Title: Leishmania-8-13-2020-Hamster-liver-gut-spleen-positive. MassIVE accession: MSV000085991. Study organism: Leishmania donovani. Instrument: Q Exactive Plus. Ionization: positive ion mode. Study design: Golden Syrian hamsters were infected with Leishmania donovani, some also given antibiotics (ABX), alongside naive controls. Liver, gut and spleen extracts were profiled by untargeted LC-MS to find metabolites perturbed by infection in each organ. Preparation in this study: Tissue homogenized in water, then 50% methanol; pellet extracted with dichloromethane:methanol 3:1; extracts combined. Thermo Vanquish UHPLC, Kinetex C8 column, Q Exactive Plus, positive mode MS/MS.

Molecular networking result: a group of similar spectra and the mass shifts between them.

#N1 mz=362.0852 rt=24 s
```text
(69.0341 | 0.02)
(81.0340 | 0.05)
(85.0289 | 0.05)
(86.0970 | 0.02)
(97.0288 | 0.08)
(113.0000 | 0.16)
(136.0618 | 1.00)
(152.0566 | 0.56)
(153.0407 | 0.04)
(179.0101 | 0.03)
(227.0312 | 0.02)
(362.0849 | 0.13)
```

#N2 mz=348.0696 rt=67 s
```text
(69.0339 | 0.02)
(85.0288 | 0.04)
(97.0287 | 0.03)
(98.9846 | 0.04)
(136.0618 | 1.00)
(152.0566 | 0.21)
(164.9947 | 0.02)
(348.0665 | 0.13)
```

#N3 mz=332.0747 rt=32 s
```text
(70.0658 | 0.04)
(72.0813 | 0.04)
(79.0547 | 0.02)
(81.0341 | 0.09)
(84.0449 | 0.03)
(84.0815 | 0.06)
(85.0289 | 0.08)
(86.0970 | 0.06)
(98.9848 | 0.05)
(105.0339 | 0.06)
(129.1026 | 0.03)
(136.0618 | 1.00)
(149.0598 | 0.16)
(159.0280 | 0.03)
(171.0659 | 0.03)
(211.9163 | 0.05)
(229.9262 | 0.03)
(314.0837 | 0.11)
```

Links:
N2 to N1: +14.0156, +CH2
N3 to N2: +15.9949, +O

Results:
N2: 3'-AMP, C10H14N5O7P, [M+H]+, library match (level 2). SMILES Nc1ncnc2c1ncn2C1OC(CO)C(OP(=O)(O)O)C1O Could also be adenosine 5'-monophosphate (Nc1ncnc2c1ncn2C1OC(COP(=O)(O)O)C(O)C1O).
N1: Level 3: related to the [M+H]+ ion of 3'-AMP, Nc1ncnc2c1ncn2C1OC(CO)C(OP(=O)(O)O)C1O, with +CH2 (+14.0157 Da). 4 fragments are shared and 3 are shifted. That gives C11H16N5O7P ([M+H]+). The scaffold is a hypothesis.
N3: Propagated from N2 (-O): C10H14N5O6P as [M+H]+. Suggests one oxygen fewer (a deoxy form).
